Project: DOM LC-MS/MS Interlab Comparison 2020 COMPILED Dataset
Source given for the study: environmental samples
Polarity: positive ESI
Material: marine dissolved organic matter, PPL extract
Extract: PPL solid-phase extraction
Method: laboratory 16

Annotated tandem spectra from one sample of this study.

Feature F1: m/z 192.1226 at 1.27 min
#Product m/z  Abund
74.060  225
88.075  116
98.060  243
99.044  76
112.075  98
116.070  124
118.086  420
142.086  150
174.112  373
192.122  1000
Ion C8H18NO4+, likely [M+H]+ of C8H17NO4; structure open. Estimated probability 0.92.

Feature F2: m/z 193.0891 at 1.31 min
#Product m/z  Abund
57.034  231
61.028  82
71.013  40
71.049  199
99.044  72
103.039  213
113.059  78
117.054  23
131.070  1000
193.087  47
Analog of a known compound (C[S+](C)CCC(O)CC(=O)[O-]); mass difference +14.0157, +CH2. 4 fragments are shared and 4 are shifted. That gives C8H16O3S ([M+H]+). Probably one more CH2 (methylated form or homolog); the site is not known. The link is tentative.

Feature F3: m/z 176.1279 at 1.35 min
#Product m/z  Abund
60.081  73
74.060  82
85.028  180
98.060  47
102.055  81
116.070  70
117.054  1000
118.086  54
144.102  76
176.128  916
The ion is C8H18NO3+. Estimated probability 1.00.
Candidates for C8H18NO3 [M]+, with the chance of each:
  [(2R)-2-hydroxy-4-methoxy-4-oxobutyl]-trimethylazanium, COC(=O)CC(O)C[N+](C)(C)C, p=0.47
  not listed, p=0.53

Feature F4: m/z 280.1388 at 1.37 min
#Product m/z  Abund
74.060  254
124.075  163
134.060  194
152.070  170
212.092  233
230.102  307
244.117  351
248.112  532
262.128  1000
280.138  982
Ion C11H22NO7+, likely [M+H]+ of C11H21NO7; structure open. Estimated probability 0.83.

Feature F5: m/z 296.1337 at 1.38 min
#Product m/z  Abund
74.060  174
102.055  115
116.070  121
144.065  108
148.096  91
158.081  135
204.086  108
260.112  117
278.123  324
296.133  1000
Ion C11H22NO8+, likely [M+H]+ of C11H21NO8; structure open. Estimated probability 0.86.

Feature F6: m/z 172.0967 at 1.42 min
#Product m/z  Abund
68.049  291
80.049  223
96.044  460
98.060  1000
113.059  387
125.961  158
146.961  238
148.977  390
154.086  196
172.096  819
The ion is C8H14NO3+. Estimated probability 0.98.

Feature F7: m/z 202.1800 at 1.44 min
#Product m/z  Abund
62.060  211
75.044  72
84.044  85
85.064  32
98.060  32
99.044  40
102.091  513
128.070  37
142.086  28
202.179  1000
C11H23NO2, [M+H]+: 4-Hydroxy-1-(2-hydroxyethyl)-2,2,6,6-tetramethylpiperidine or an isomer (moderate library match). CC1(C)CC(O)CC(C)(C)N1CCO

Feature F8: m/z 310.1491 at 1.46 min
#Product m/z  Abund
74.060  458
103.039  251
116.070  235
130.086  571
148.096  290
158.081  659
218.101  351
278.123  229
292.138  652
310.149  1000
The ion is C12H24NO8+. Estimated probability 1.00.

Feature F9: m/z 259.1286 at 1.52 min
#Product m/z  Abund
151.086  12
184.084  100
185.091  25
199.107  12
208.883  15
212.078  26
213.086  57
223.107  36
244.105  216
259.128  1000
Ion C11H19N2O5+, likely [M+H]+ of C11H18N2O5; structure open. Estimated probability 0.97.
Candidates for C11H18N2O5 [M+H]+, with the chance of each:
  aplysiapalythine C, CN=C1CC(O)(CO)CC(NCC(=O)O)=C1OC, p=0.29
  COC1=C(NC=C(O)CO)CC(O)(CO)CC1=N (in silico), p=0.06
  not listed, p=0.65

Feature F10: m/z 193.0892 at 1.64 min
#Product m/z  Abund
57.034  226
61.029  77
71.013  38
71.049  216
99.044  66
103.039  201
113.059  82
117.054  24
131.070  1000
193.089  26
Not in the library, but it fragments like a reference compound (C[S+](C)CCC(O)CC(=O)[O-]) offset by +14.0157 = +CH2. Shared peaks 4, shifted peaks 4. Likely C8H16O3S, observed as [M+H]+. Likely change: one more CH2 (methylated form or homolog). The formula is firmer than the structure.

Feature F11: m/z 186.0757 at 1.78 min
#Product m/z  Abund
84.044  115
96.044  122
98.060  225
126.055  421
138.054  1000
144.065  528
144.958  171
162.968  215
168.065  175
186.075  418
The ion is C8H12NO4+. Possibly formed in the source. Estimated probability 1.00.

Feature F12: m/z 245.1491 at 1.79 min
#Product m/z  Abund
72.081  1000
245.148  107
The ion is C11H21N2O4+. Estimated probability 0.98.

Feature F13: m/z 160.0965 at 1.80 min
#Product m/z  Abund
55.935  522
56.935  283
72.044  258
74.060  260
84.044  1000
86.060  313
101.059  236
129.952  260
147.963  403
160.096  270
The ion is C7H14NO3+. Estimated probability 0.99.

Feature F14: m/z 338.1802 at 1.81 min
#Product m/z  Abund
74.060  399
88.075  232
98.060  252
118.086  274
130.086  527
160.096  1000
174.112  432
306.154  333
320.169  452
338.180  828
Ion C14H28NO8+, likely [M+H]+ of C14H27NO8; structure open. Class: Organooxygen compounds. Estimated probability 0.94.

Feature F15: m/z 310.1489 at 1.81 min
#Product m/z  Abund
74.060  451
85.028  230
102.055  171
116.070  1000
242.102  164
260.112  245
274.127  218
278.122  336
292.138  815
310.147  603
The ion is C12H24NO8+. Estimated probability 1.00.

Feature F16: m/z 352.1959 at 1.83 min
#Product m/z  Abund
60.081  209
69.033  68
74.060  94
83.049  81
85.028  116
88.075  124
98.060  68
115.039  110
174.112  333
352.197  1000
The ion is C15H30NO8+. Class: Organooxygen compounds. Estimated probability 0.99.

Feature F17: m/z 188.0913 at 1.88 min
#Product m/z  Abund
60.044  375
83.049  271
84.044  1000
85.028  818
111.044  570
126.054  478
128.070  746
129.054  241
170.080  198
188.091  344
The ion is C8H14NO4+. Class: Organooxygen compounds. Estimated probability 1.00.

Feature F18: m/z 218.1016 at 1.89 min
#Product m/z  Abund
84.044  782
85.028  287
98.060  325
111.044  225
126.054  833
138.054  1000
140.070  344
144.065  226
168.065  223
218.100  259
The ion is C9H16NO5+. Estimated probability 1.00.

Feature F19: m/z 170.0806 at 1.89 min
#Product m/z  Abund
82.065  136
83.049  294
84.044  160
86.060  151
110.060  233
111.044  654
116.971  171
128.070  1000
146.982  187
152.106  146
The ion is C8H12NO3+. Estimated probability 1.00. May be an in-source fragment of F17.

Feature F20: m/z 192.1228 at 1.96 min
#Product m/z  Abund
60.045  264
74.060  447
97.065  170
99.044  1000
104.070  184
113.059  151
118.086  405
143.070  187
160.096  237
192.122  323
The ion is C8H18NO4+. Estimated probability 1.00.
